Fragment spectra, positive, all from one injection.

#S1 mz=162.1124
strong (>30%): 162.113 [C7H16NO3+ precursor]
medium (5-30%): 60.081 [C3H10N+] 84.960 85.029 [C4H5O2+] 102.092 [C5H12NO+] 103.039 [C4H7O3+] 132.081 134.036
weak (<5%): 51.975 56.965 61.029 [C2H5O2+] 65.015 69.034 [C4H5O+] 70.066 [C4H8N+] 72.081 [C4H10N+] 84.081 [C5H10N+] 91.054 [C7H7+] 97.007 105.070 106.065 119.085 121.064 133.035 145.007 149.012 156.975
-> Ion formula C7H16NO3+; adduct and structure open. Eluted at 0.3 min.

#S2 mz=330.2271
strong (>30%): 116.107 [C6H14NO+] 330.227 [C17H32NO5+ precursor]
medium (5-30%): 81.070 [C6H9+] 123.117 [C9H15+]
weak (<5%): 76.076 84.081 115.039 142.123 196.978
-> C17H32NO5+; most likely C17H31NO5 as [M+H]+. No structure assigned. Eluted at 2.6 min.
Chance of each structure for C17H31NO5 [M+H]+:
- COCCN1C(C)(C)CC(OC(=O)CCCC(=O)O)CC1(C)C (in silico) (9%)
- COCCN1C(C)(C)CC(OC(=O)CCC(=O)OC)CC1(C)C (in silico) (6%)
- not listed (85%)

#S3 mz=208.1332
strong (>30%): 149.060 [C9H9O2+] 208.133 [C12H18NO2+ precursor]
medium (5-30%): 58.066 [C3H8N+] 60.081 [C3H10N+] 107.049 [C7H7O+]
weak (<5%): 150.063
-> Ion formula C12H18NO2+; adduct and structure open. Eluted at 0.3 min.

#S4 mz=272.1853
strong (>30%): 58.066 [C3H8N+] 272.186 [C14H26NO4+ precursor]
medium (5-30%): 84.960 123.117 [C9H15+] 138.969 180.197 192.912 266.912
weak (<5%): 64.938 67.039
-> C14H26NO4+; most likely C14H25NO4 as [M+H]+. No structure assigned. Eluted at 2.2 min.
Chance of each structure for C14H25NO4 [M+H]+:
- COC(=O)CCC(=O)OC1CC(C)(C)NC(C)(C)C1 (30%)
- CC1(C)CC(OC(=O)CCCC(=O)O)CC(C)(C)N1 (28%)
- CC(CC(=O)OC1CC(C)(C)NC(C)(C)C1)C(=O)O (4%)
- not listed (38%)

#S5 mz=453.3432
strong (>30%): 114.091 [C6H12NO+] 209.165 [C12H21N2O+] 322.248 [C18H32N3O2+] 435.333 [C24H43N4O3+] 453.343 [C24H45N4O4+ precursor]
medium (5-30%): 96.081 [C6H10N+] 113.107 [C6H13N2+] 226.191 [C12H24N3O+] 227.175 [C12H23N2O2+] 228.160 [C12H22NO3+] 339.277 340.260 [C18H34N3O3+] 436.336
weak (<5%): 69.070 208.181 210.168 323.252
-> Ion formula C24H45N4O4+; adduct and structure open. Likely class: Lactams. Eluted at 2.9 min.

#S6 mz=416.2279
strong (>30%): 123.117 [C9H15+] 159.065 [C7H11O4+] 216.123 [C10H18NO4+] 416.228 [C20H34NO8+ precursor]
medium (5-30%): 89.060 [C4H9O2+] 102.091 [C5H12NO+] 115.039 [C5H7O3+] 202.106
weak (<5%): 81.070 [C6H9+] 84.081 133.086 [C6H13O3+] 217.127 242.139 [C12H20NO4+]
-> C20H34NO8+; most likely C20H33NO8 as [M+H]+. No structure assigned. Eluted at 2.6 min.

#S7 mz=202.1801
strong (>30%): 102.091 [C5H12NO+] 202.180 [C11H24NO2+ precursor]
medium (5-30%): 62.060 [C2H8NO+]
weak (<5%): 85.065 [C5H9O+] 123.117 [C9H15+] 146.117 [C7H16NO2+]
-> [M+H]+ of 4-Hydroxy-1-(2-hydroxyethyl)-2,2,6,6-tetramethylpiperidine (C11H23NO2); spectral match. CC1(C)CC(O)CC(C)(C)N1CCO. Eluted at 0.3 min.

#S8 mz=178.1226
strong (>30%): 119.049 [C8H7O+] 178.122 [C11H16NO+ precursor]
medium (5-30%): 58.066 [C3H8N+] 88.022 91.054 [C7H7+] 133.065 [C9H9O+] 172.953
weak (<5%): 68.043 151.077
-> Ion formula C11H16NO+; adduct and structure open. Eluted at 1.8 min.
Chance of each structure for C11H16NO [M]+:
- (3-formylphenyl)methyl-trimethylazanium, C[N+](C)(C)Cc1cccc(C=O)c1 (29%)
- (2-formylphenyl)methyl-trimethylazanium, C[N+](C)(C)Cc1ccccc1C=O (27%)
- trimethyl(phenacyl)azanium, C[N+](C)(C)CC(=O)c1ccccc1 (16%)
- (4-formylphenyl)methyl-trimethylazanium, C[N+](C)(C)Cc1ccc(C=O)cc1 (4%)
- not listed (24%)

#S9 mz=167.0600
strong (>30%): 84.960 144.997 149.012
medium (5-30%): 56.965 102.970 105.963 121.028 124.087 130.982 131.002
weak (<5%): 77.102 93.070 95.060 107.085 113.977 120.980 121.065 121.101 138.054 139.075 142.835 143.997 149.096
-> No annotation. Eluted at 0.3 min.

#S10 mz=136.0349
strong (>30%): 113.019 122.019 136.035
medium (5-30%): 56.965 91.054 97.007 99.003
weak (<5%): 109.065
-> Unassigned. Eluted at 0.3 min.

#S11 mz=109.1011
strong (>30%): 67.055 [C5H7+] 81.070 [C6H9+] 109.101 [C8H13+ precursor]
medium (5-30%): 53.039 [C4H5+] 55.055 [C4H7+] 79.054 [C6H7+] 81.034 87.004 100.024 105.003
weak (<5%): 82.065 86.993
-> Ion formula C8H13+; adduct and structure open. May be an in-source fragment. Eluted at 2.7 min.

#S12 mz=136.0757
strong (>30%): 91.054 [C7H7+] 119.049 [C8H7O+] 122.019 136.076 [C8H10NO+ precursor]
medium (5-30%): 56.965 99.003 109.065 [C7H9O+] 113.019
weak (<5%): 67.055 92.058 93.070 [C7H9+] 97.007 107.086 118.065
-> Ion formula C8H10NO+; adduct and structure open. Eluted at 0.4 min.

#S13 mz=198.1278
strong (>30%): 91.054 [C7H7+]
medium (5-30%): 74.097 174.985 198.128 [C14H16N+ precursor]
weak (<5%): 92.058 106.065 181.101
-> Ion formula C14H16N+; adduct and structure open. Likely class: Benzene and substituted derivatives. Eluted at 2.8 min.

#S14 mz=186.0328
strong (>30%): 81.045 [C4H5N2+] 95.060 [C5H7N2+] 122.071 [C6H8N3+]
medium (5-30%): 54.034 [C3H4N+] 61.996 68.050 [C4H6N+] 84.960 88.022 [C3H6NS+] 110.984 114.055 [C5H8NO2+] 125.070 162.080
-> Ion formula C6H8N3O2S+; adduct and structure open. Eluted at 2.3 min.

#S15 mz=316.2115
strong (>30%): 102.091 [C5H12NO+] 316.211 [C16H30NO5+ precursor]
medium (5-30%): 123.117 [C9H15+]
weak (<5%): 62.060 81.070 [C6H9+] 128.107
-> C16H30NO5+; most likely C16H29NO5 as [M+H]+. No structure assigned. Likely class: Fatty Acyls. Eluted at 2.0 min.
Chance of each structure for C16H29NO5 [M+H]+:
- COC(=O)CCC(=O)OCCN1C(C)(C)CC(O)CC1(C)C (11%)
- CC1(C)CC(OC(=O)CCCC(=O)O)CC(C)(C)N1CCO (in silico) (3%)
- COC(=O)CCC(=O)OC1CC(C)(C)N(CCO)C(C)(C)C1 (in silico) (3%)
- not listed (83%)

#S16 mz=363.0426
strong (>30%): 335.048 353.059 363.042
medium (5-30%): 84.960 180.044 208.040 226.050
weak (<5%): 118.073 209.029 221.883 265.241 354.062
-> Not annotated. Eluted at 2.4 min.

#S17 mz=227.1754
strong (>30%): 227.175 [C12H23N2O2+ precursor]
medium (5-30%): 96.081 [C6H10N+] 114.091 [C6H12NO+] 209.164 [C12H21N2O+]
weak (<5%): 64.892 69.070 [C5H9+] 84.960 121.101 [C9H13+] 180.977 203.939 210.188
-> Ion formula C12H23N2O2+; adduct and structure open. Eluted at 0.8 min.

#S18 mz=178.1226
strong (>30%): 119.049 [C8H7O+] 178.122 [C11H16NO+ precursor]
medium (5-30%): 58.066 [C3H8N+] 88.022 91.054 [C7H7+] 131.086 [C10H11+] 133.065 [C9H9O+] 133.102 [C10H13+] 155.974 161.060 172.953
weak (<5%): 59.074 72.882 161.096 [C11H13O+]
-> Ion formula C11H16NO+; adduct and structure open. Eluted at 0.5 min.
Chance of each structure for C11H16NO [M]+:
- trimethyl(phenacyl)azanium, C[N+](C)(C)CC(=O)c1ccccc1 (25%)
- (2-formylphenyl)methyl-trimethylazanium, C[N+](C)(C)Cc1ccccc1C=O (11%)
- trimethyl-(4-methylbenzoyl)azanium, Cc1ccc(C(=O)[N+](C)(C)C)cc1 (5%)
- not listed (59%)

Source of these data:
MS platform: Q Exactive
Run type: blank
Title: SEED - Saliva Dataset
